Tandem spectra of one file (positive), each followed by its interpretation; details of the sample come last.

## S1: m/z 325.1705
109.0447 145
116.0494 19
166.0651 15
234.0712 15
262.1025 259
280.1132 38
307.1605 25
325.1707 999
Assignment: Level 2: Citalopram | C20H21FN2O | [M+H]+ | CN(C)CCCC1(c2ccc(F)cc2)OCc2cc(C#N)ccc21. RT = 183 s.
Peak assignments: m/z 325.1707 C20H22FN2O+ precursor | m/z 307.1605 C20H20FN2+ | m/z 280.1132 C18H15FNO+ | m/z 262.1025 C18H13FN+ | m/z 166.0651 C12H8N+ | m/z 116.0494 C8H6N+ | m/z 109.0447 C7H6F+ fluorobenzyl

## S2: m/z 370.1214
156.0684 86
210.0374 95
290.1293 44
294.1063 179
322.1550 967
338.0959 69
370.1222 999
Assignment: Formula only (level 4): C19H19N3O3S, [M+H]+. RT = 197 s.
Peak assignments: m/z 370.1222 C19H20N3O3S+ precursor | m/z 338.0959 C18H16N3O2S+ | m/z 322.1550 C19H20N3O2+ | m/z 294.1063 C17H16N3S+ | m/z 290.1293 C18H16N3O+ | m/z 210.0374 C13H8NS+

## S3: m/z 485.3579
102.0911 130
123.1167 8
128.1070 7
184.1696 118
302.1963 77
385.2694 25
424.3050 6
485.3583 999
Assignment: Ion C26H49N2O6+, likely [M+H]+ of C26H48N2O6; structure open. (p = 0.99). RT = 199 s.
Structure candidates for C26H48N2O6 [M+H]+, most likely first: 0.49 CC1(C)CC(OC(=O)CCC(=O)OC2CC(C)(C)N(CCO)C(C)(C)C2)CC(C)(C)N1CCO | 0.05 CCON1C(C)(C)CC(OC(=O)CCC(=O)OC2CC(C)(C)N(OCC)C(C)(C)C2)CC1(C)C | 0.46 not listed
Peak assignments: m/z 485.3583 C26H49N2O6+ precursor | m/z 424.3050 C24H42NO5+ | m/z 385.2694 C20H37N2O5+ | m/z 302.1963 C15H28NO5+ | m/z 184.1696 C11H22NO+ | m/z 128.1070 C7H14NO+ | m/z 123.1167 C9H15+ | m/z 102.0911 C5H12NO+

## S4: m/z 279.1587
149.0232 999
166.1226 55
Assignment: Ion C16H23O4+, likely [M+H]+ of C16H22O4; structure open. Likely class: Benzene and substituted derivatives. (p = 0.99). RT = 204 s.
Structure candidates for C16H22O4 [M+H]+, most likely first: 0.30 Dibutyl phthalate, CCCCOC(=O)c1ccccc1C(=O)OCCCC | 0.12 MEHP, CCCCC(CC)COC(=O)c1ccccc1C(=O)O | 0.07 Octyl hydrogen phthalate, CCCCCCCCOC(=O)c1ccccc1C(=O)O | 0.07 Diisobutyl phthalate, CC(C)COC(=O)c1ccccc1C(=O)OCC(C)C | 0.44 not listed
Peak assignments: m/z 149.0232 C8H5O3+

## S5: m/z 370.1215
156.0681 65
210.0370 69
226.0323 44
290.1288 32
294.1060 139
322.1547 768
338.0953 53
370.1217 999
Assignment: Formula only (level 4): C19H19N3O3S, [M+H]+. RT = 206 s.
Peak assignments: m/z 370.1217 C19H20N3O3S+ precursor | m/z 338.0953 C18H16N3O2S+ | m/z 322.1547 C19H20N3O2+ | m/z 294.1060 C17H16N3S+ | m/z 290.1288 C18H16N3O+ | m/z 226.0323 C13H8NOS+ | m/z 210.0370 C13H8NS+

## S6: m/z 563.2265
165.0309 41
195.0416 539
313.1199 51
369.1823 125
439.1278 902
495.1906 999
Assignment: Formula only (level 4): C23H36FN4O9P, [M+H]+. RT = 269 s.
Peak assignments: m/z 495.1906 C20H33FN2O9P+ | m/z 439.1278 C16H25FN2O9P+

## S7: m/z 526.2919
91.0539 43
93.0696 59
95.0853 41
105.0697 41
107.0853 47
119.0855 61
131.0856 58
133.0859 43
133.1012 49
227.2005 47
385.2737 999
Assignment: [M+H]+ of LPE 22:6, C27H44NO7P (rule-based lipid annotation). Double-bond position and branching are not determined. RT = 396 s.
Peak assignments: m/z 385.2737 C25H37O3+ | m/z 227.2005 C14H27O2+ | m/z 133.1012 C10H13+ | m/z 131.0856 C10H11+ | m/z 119.0855 C9H11+ | m/z 107.0853 C8H11+ | m/z 105.0697 C8H9+ | m/z 95.0853 C7H11+ | m/z 93.0696 C7H9+ | m/z 91.0539 C7H7+

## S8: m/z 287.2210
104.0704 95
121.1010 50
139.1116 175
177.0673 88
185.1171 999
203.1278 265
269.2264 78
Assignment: Ion C16H31O4+, likely [M+H]+ of C16H30O4; structure open. (p = 0.99). RT = 405 s.
Structure candidates for C16H30O4 [M+H]+, most likely first: 0.24 Diisopropyl sebacate, CC(C)OC(=O)CCCCCCCCC(=O)OC(C)C | 0.76 not listed
Peak assignments: m/z 203.1278 C10H19O4+ | m/z 185.1171 C10H17O3+ | m/z 139.1116 C9H15O+ | m/z 121.1010 C9H13+

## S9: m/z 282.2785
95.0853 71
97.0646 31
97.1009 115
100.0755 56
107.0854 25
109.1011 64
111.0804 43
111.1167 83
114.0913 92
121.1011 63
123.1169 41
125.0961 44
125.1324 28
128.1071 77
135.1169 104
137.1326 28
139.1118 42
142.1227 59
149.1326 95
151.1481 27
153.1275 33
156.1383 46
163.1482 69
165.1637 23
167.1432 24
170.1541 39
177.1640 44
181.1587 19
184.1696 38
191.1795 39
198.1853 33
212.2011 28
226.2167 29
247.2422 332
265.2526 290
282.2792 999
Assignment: C18H35NO, seen as [M+H]+: FA 18:1 amide. Double-bond position and branching are not determined. RT = 570 s.
Peak assignments: m/z 282.2792 C18H36NO+ precursor | m/z 265.2526 C18H33O+ | m/z 247.2422 C18H31+ | m/z 226.2167 C14H28NO+ | m/z 212.2011 C13H26NO+ | m/z 198.1853 C12H24NO+ | m/z 184.1696 C11H22NO+ | m/z 181.1587 C12H21O+ | m/z 170.1541 C10H20NO+ | m/z 167.1432 C11H19O+ | m/z 165.1637 C12H21+ | m/z 156.1383 C9H18NO+ | m/z 153.1275 C10H17O+ | m/z 151.1481 C11H19+ | m/z 149.1326 C11H17+ | m/z 142.1227 C8H16NO+ | m/z 139.1118 C9H15O+ | m/z 137.1326 C10H17+ | m/z 135.1169 C10H15+ | m/z 128.1071 C7H14NO+ | m/z 125.1324 C9H17+ | m/z 125.0961 C8H13O+ | m/z 123.1169 C9H15+ | m/z 121.1011 C9H13+ | m/z 114.0913 C6H12NO+ | m/z 111.1167 C8H15+ | m/z 111.0804 C7H11O+ | m/z 109.1011 C8H13+ | m/z 107.0854 C8H11+ | m/z 100.0755 C5H10NO+ | m/z 97.1009 C7H13+ | m/z 97.0646 C6H9O+ | m/z 95.0853 C7H11+

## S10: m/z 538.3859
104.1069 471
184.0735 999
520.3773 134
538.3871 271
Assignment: Lipid: LPC 19:0 (C27H56NO7P, [M+H]+). The spectrum gives chain length, not branching or attachment site. RT = 595 s.
Peak assignments: m/z 538.3871 C27H57NO7P+ precursor | m/z 520.3773 C27H55NO6P+ | m/z 184.0735 C5H15NO4P+ | m/z 104.1069 C5H14NO+

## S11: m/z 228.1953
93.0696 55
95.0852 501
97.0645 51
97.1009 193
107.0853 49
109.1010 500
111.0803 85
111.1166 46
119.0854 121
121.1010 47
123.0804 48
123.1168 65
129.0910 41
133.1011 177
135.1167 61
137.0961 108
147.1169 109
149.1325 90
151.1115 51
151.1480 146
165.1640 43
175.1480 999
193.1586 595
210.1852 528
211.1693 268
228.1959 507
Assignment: The ion is C13H26NO2+. (p = 1.00). RT = 618 s.
Peak assignments: m/z 228.1959 C13H26NO2+ precursor | m/z 211.1693 C13H23O2+ | m/z 210.1852 C13H24NO+ | m/z 193.1586 C13H21O+ | m/z 175.1480 C13H19+ | m/z 165.1640 C12H21+ | m/z 151.1480 C11H19+ | m/z 151.1115 C10H15O+ | m/z 149.1325 C11H17+ | m/z 147.1169 C11H15+ | m/z 135.1167 C10H15+ | m/z 133.1011 C10H13+ | m/z 129.0910 C7H13O2+ | m/z 123.1168 C9H15+ | m/z 123.0804 C8H11O+ | m/z 121.1010 C9H13+ | m/z 119.0854 C9H11+ | m/z 111.1166 C8H15+ | m/z 111.0803 C7H11O+ | m/z 109.1010 C8H13+ | m/z 107.0853 C8H11+ | m/z 97.1009 C7H13+ | m/z 97.0645 C6H9O+ | m/z 95.0852 C7H11+ | m/z 93.0696 C7H9+

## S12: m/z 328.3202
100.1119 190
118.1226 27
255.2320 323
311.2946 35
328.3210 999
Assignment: Ion C20H42NO2+, likely [M+H]+ of C20H41NO2; structure open. (p = 0.99). RT = 657 s.
Structure candidates for C20H41NO2 [M+H]+, most likely first: 0.48 2-(diethylamino)ethyl tetradecanoate, CCCCCCCCCCCCCC(=O)OCCN(CC)CC | 0.52 not listed
Peak assignments: m/z 328.3210 C20H42NO2+ precursor | m/z 311.2946 C20H39O2+ | m/z 255.2320 C16H31O2+ | m/z 118.1226 C6H16NO+ | m/z 100.1119 C6H14N+

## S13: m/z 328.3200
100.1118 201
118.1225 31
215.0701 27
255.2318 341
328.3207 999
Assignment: Ion C20H42NO2+, likely [M+H]+ of C20H41NO2; structure open. (p = 0.99). RT = 668 s.
Structure candidates for C20H41NO2 [M+H]+, most likely first: 0.48 2-(diethylamino)ethyl tetradecanoate, CCCCCCCCCCCCCC(=O)OCCN(CC)CC | 0.52 not listed
Peak assignments: m/z 328.3207 C20H42NO2+ precursor | m/z 255.2318 C16H31O2+ | m/z 118.1225 C6H16NO+ | m/z 100.1118 C6H14N+

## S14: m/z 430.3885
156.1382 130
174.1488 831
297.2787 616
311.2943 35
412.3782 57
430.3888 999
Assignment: Ion C25H52NO4+, likely [M+H]+ of C25H51NO4; structure open. (p = 0.98). RT = 751 s.
Structure candidates for C25H51NO4 [M+H]+, most likely first: 0.17 CCCCCCCCCCCCCCCC(=O)OC(C)CN(CC(C)O)CC(C)O (in silico) | 0.83 not listed
Peak assignments: m/z 430.3888 C25H52NO4+ precursor | m/z 412.3782 C25H50NO3+ | m/z 311.2943 C20H39O2+ | m/z 297.2787 C19H37O2+ | m/z 174.1488 C9H20NO2+ | m/z 156.1382 C9H18NO+

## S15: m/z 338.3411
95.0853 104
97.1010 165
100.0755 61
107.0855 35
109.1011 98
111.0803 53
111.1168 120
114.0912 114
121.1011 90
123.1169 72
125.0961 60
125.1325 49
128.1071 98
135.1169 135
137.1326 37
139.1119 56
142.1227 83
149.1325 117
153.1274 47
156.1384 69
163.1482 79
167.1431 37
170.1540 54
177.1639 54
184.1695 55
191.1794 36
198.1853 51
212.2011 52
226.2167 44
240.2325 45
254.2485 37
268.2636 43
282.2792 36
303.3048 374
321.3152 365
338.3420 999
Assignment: [M+H]+ of FA 22:1 amide, C22H43NO; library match, given at the level the spectrum supports. The chain is known only by its carbons and double bonds. RT = 837 s.
Peak assignments: m/z 338.3420 C22H44NO+ precursor | m/z 321.3152 C22H41O+ | m/z 303.3048 C22H39+ | m/z 282.2792 C18H36NO+ | m/z 268.2636 C17H34NO+ | m/z 254.2485 C16H32NO+ | m/z 240.2325 C15H30NO+ | m/z 226.2167 C14H28NO+ | m/z 212.2011 C13H26NO+ | m/z 198.1853 C12H24NO+ | m/z 184.1695 C11H22NO+ | m/z 177.1639 C13H21+ | m/z 170.1540 C10H20NO+ | m/z 167.1431 C11H19O+ | m/z 163.1482 C12H19+ | m/z 156.1384 C9H18NO+ | m/z 153.1274 C10H17O+ | m/z 149.1325 C11H17+ | m/z 142.1227 C8H16NO+ | m/z 139.1119 C9H15O+ | m/z 137.1326 C10H17+ | m/z 135.1169 C10H15+ | m/z 128.1071 C7H14NO+ | m/z 125.1325 C9H17+ | m/z 123.1169 C9H15+ | m/z 121.1011 C9H13+ | m/z 114.0912 C6H12NO+ | m/z 111.1168 C8H15+ | m/z 109.1011 C8H13+ | m/z 97.1010 C7H13+

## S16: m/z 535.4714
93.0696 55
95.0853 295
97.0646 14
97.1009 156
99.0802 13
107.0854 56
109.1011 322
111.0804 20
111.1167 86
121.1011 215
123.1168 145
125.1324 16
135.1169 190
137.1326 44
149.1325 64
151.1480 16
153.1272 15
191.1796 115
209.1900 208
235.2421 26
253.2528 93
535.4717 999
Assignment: The ion is C34H63O4+. (p = 0.95). RT = 842 s.
Peak assignments: m/z 535.4717 C34H63O4+ precursor | m/z 253.2528 C17H33O+ | m/z 235.2421 C17H31+ | m/z 209.1900 C14H25O+ | m/z 191.1796 C14H23+ | m/z 153.1272 C10H17O+ | m/z 151.1480 C11H19+ | m/z 149.1325 C11H17+ | m/z 137.1326 C10H17+ | m/z 135.1169 C10H15+ | m/z 125.1324 C9H17+ | m/z 123.1168 C9H15+ | m/z 121.1011 C9H13+ | m/z 111.1167 C8H15+ | m/z 111.0804 C7H11O+ | m/z 109.1011 C8H13+ | m/z 107.0854 C8H11+ | m/z 99.0802 C6H11O+ | m/z 97.1009 C7H13+ | m/z 97.0646 C6H9O+ | m/z 95.0853 C7H11+ | m/z 93.0696 C7H9+

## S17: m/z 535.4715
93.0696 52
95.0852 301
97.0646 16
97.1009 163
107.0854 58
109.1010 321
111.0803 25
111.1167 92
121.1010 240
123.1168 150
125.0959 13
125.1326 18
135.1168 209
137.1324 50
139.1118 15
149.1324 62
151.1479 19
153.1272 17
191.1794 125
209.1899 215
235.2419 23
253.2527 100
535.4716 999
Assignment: The ion is C34H63O4+. Likely class: Glycerolipids. (p = 0.95). RT = 849 s.
Peak assignments: m/z 535.4716 C34H63O4+ precursor | m/z 253.2527 C17H33O+ | m/z 235.2419 C17H31+ | m/z 209.1899 C14H25O+ | m/z 191.1794 C14H23+ | m/z 153.1272 C10H17O+ | m/z 151.1479 C11H19+ | m/z 149.1324 C11H17+ | m/z 139.1118 C9H15O+ | m/z 137.1324 C10H17+ | m/z 135.1168 C10H15+ | m/z 125.1326 C9H17+ | m/z 125.0959 C8H13O+ | m/z 123.1168 C9H15+ | m/z 121.1010 C9H13+ | m/z 111.1167 C8H15+ | m/z 111.0803 C7H11O+ | m/z 109.1010 C8H13+ | m/z 107.0854 C8H11+ | m/z 97.1009 C7H13+ | m/z 97.0646 C6H9O+ | m/z 95.0852 C7H11+ | m/z 93.0696 C7H9+

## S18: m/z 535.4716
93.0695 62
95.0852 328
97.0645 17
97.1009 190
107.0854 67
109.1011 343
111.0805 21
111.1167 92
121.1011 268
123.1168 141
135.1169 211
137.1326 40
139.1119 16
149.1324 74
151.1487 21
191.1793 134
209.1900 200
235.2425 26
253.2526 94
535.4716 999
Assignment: The ion is C34H63O4+. Likely class: Glycerolipids. (p = 0.95). RT = 861 s.
Peak assignments: m/z 535.4716 C34H63O4+ precursor | m/z 253.2526 C17H33O+ | m/z 235.2425 C17H31+ | m/z 209.1900 C14H25O+ | m/z 191.1793 C14H23+ | m/z 151.1487 C11H19+ | m/z 149.1324 C11H17+ | m/z 139.1119 C9H15O+ | m/z 137.1326 C10H17+ | m/z 135.1169 C10H15+ | m/z 123.1168 C9H15+ | m/z 121.1011 C9H13+ | m/z 111.1167 C8H15+ | m/z 111.0805 C7H11O+ | m/z 109.1011 C8H13+ | m/z 107.0854 C8H11+ | m/z 97.1009 C7H13+ | m/z 97.0645 C6H9O+ | m/z 95.0852 C7H11+ | m/z 93.0695 C7H9+

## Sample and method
Instrument: LTQ Velos ETD
Preparation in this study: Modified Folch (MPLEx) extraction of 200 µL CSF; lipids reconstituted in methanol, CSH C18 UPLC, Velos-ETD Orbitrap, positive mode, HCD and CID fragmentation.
Run type: pooled QC
Method: lipidomics LC-MS/MS positive mode
Study: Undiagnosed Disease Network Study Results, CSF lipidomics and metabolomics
